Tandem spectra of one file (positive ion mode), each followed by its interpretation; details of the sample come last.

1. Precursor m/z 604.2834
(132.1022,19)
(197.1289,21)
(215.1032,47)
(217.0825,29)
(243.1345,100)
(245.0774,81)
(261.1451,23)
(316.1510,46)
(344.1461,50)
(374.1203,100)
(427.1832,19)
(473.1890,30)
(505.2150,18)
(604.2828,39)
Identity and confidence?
Fragments: 374.1203 C14H20N3O9+, 245.0774 C9H13N2O6+, 243.1345 C11H19N2O4+. Likely formula C25H41N5O12 ([M+H]+, ion C25H42N5O12+). Observed at 1.9 min.

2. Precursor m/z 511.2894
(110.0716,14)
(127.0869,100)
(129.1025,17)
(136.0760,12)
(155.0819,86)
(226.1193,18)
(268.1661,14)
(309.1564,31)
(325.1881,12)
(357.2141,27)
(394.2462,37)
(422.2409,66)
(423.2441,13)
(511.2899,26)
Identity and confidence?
Main product ions: 422.2409 C20H32N5O5+, 394.2462 C19H32N5O4+, 357.2141 C16H29N4O5+, 309.1564 C14H21N4O4+, 155.0819 C7H11N2O2+, 127.0869 C6H11N2O+. Likely formula C23H38N6O7 ([M+H]+, ion C23H39N6O7+). Observed at 2.0 min.

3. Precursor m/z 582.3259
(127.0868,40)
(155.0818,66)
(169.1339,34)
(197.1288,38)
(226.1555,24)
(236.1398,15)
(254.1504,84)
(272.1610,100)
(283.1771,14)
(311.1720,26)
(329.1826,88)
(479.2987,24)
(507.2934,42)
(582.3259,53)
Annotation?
Assigned ions: 507.2934 C24H39N6O6+, 329.1826 C14H25N4O5+, 254.1504 C12H20N3O3+, 155.0818 C7H11N2O2+. Likely formula C26H43N7O8 ([M+H]+, ion C26H44N7O8+). Observed at 2.0 min.

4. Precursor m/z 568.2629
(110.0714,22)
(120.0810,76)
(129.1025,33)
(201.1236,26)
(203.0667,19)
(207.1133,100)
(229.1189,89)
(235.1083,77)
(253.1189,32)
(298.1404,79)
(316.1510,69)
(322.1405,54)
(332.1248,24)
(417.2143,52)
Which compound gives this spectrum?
Likely formula C25H37N5O10 ([M+H]+, ion C25H38N5O10+). Observed at 2.0 min.

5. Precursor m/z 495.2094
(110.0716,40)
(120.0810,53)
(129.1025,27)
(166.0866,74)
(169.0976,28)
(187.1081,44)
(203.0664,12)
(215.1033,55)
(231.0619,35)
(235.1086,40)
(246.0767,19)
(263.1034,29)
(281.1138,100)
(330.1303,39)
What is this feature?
Main product ions: 281.1138 C13H17N2O5+, 235.1086 C12H15N2O3+, 215.1033 C9H15N2O4+, 187.1081 C8H15N2O3+, 166.0866 C9H12NO2+, 110.0716 C5H8N3+. Likely formula C22H30N4O9 ([M+H]+, ion C22H31N4O9+). Observed at 2.0 min.
Candidates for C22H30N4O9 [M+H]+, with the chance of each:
  CC(C)C(N)C(=O)NC(CC(=O)O)C(=O)NC(CC(=O)O)C(=O)NC(Cc1ccccc1)C(=O)O (in silico), p=16%
  other, p=84%

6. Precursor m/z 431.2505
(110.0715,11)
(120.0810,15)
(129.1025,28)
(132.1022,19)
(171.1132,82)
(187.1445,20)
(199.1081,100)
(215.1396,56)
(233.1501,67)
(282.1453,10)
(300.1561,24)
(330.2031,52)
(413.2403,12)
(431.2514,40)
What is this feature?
Likely formula C19H34N4O7 ([M+H]+, ion C19H35N4O7+). Observed at 2.0 min.

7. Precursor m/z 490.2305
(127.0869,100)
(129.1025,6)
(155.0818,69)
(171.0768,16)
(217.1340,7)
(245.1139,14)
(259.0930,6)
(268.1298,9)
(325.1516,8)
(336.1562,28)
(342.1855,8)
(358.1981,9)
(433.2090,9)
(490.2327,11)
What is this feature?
Fragment formulas: 155.0818 C7H11N2O2+, 127.0869 C6H11N2O+. Likely formula C23H31N5O7 ([M+H]+, ion C23H32N5O7+). Likely class: Polypeptides. Observed at 2.0 min.
Candidates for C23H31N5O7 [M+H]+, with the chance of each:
  NCC(=O)N1CCCC1C(=O)N1CC(O)CC1C(=O)NCC(=O)NC(Cc1ccccc1)C(=O)O (in silico), p=19%
  other, p=81%

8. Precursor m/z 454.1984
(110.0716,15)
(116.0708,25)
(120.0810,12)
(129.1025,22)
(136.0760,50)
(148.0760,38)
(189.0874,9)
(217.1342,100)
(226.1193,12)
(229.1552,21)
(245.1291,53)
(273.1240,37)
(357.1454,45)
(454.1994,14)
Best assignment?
Peaks explained: 245.1291 C14H17N2O2+, 217.1342 C13H17N2O+, 136.0760 C8H10NO+. Likely formula C24H27N3O6 ([M+H]+, ion C24H28N3O6+). Likely class: Carboxylic acids and derivatives. Observed at 2.1 min.

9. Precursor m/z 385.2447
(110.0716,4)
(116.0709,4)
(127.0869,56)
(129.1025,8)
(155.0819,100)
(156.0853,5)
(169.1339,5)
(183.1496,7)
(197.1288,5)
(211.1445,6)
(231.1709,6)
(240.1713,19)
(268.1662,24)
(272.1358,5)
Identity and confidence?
Assigned ions: 155.0819 C7H11N2O2+, 127.0869 C6H11N2O+. Likely formula C18H32N4O5 ([M+H]+, ion C18H33N4O5+). Observed at 2.1 min.

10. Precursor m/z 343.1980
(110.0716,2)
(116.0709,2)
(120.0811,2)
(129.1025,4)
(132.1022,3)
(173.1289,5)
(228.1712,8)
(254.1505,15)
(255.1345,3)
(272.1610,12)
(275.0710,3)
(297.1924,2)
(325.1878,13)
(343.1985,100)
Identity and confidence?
Fragments: 325.1878 C15H25N4O4+, 272.1610 C12H22N3O4+, 254.1505 C12H20N3O3+, 228.1712 C11H22N3O2+. Ion formula probably C15H27N4O5+. Observed at 2.1 min.

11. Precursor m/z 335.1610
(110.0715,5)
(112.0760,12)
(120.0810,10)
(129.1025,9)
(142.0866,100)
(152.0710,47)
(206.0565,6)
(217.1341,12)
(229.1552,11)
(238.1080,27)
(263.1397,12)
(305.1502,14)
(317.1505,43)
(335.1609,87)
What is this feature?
Peaks explained: 317.1505 C17H21N2O4+, 152.0710 C8H10NO2+, 142.0866 C7H12NO2+. Likely formula C17H22N2O5 ([M+H]+, ion C17H23N2O5+). Observed at 2.1 min.

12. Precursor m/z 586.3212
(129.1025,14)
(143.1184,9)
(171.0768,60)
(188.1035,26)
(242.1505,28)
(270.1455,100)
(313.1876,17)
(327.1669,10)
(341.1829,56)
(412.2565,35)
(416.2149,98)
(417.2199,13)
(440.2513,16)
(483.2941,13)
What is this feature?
Peaks explained: 416.2149 C17H30N5O7+, 412.2565 C19H34N5O5+, 341.1829 C15H25N4O5+, 242.1505 C11H20N3O3+, 188.1035 C7H14N3O3+, 171.0768 C7H11N2O3+. Likely formula C25H43N7O9 ([M+H]+, ion C25H44N7O9+). Observed at 2.1 min.

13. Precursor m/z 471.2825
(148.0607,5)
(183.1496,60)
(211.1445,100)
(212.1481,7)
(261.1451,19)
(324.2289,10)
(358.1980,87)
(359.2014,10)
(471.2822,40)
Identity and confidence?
Fragments: 358.1980 C16H28N3O6+, 261.1451 C11H21N2O5+, 211.1445 C11H19N2O2+, 183.1496 C10H19N2O+. Likely formula C22H38N4O7 ([M+H]+, ion C22H39N4O7+). Observed at 2.1 min.

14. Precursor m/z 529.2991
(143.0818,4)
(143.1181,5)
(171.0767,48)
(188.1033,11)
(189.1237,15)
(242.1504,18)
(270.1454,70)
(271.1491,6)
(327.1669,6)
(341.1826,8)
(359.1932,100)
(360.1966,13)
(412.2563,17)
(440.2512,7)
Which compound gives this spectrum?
Main product ions: 412.2563 C19H34N5O5+, 359.1932 C15H27N4O6+, 270.1454 C12H20N3O4+, 242.1504 C11H20N3O3+, 189.1237 C8H17N2O3+, 171.0767 C7H11N2O3+. Likely formula C23H40N6O8 ([M+H]+, ion C23H41N6O8+). Observed at 2.2 min.

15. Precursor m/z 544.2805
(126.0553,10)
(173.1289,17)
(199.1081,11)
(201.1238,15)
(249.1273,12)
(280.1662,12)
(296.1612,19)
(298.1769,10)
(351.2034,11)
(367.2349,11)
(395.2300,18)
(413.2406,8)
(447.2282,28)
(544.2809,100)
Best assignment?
Main product ions: 447.2282 C19H35N4O6S+, 395.2300 C19H31N4O5+, 296.1612 C14H22N3O4+. Likely formula C24H41N5O7S ([M+H]+, ion C24H42N5O7S+). Observed at 2.2 min.
Candidates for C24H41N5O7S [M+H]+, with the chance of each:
  CSCCC(NC(=O)C(NC(=O)C(NC(=O)C1CCCN1C(=O)C1CCCN1)C(C)O)C(C)C)C(=O)O (in silico), p=17%
  other, p=83%

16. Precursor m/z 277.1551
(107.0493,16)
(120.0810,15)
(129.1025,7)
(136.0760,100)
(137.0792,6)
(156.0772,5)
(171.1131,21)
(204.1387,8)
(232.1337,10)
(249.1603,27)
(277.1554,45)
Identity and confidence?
Assigned ions: 249.1603 C14H21N2O2+, 136.0760 C8H10NO+. The ion is C15H21N2O3+. Observed at 2.2 min.

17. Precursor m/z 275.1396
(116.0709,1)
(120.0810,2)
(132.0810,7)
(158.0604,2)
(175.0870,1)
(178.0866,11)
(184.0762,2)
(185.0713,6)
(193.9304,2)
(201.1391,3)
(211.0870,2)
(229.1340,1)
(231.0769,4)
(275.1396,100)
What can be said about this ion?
Assigned ions: 185.0713 C11H9N2O+, 178.0866 C10H12NO2+, 132.0810 C9H10N+. Likely formula C15H18N2O3 ([M+H]+, ion C15H19N2O3+). Observed at 2.2 min.

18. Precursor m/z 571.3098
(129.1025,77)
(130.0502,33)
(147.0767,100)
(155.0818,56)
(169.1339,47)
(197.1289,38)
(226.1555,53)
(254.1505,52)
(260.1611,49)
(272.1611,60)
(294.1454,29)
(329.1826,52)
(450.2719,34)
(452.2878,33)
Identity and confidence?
Likely formula C25H42N6O9 ([M+H]+, ion C25H43N6O9+). Observed at 2.2 min.

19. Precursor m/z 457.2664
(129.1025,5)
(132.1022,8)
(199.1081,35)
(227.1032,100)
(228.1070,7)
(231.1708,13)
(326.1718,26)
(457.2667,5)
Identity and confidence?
Main product ions: 326.1718 C15H24N3O5+, 227.1032 C10H15N2O4+, 199.1081 C9H15N2O3+. Likely formula C21H36N4O7 ([M+H]+, ion C21H37N4O7+). Observed at 2.2 min.

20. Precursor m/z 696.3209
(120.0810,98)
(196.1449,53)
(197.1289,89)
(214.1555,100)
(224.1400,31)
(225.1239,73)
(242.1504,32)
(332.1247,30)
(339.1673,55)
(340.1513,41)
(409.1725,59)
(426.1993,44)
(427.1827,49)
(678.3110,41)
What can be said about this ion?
Fragments: 214.1555 C10H20N3O2+, 197.1289 C10H17N2O2+. Likely formula C30H45N7O12 ([M+H]+, ion C30H46N7O12+). Observed at 2.3 min.

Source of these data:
Organism or sample type: Pseudomonas sp. GM102
MS platform: Q Exactive
This injection: material: culture supernatant; medium: R2A; extract: methanol-water (1:1); strain: Pseudomonas sp. GM102; method: C18 reverse phase, positive mode, Q Exactive
Dataset: Populus trees 153 microbial isolates
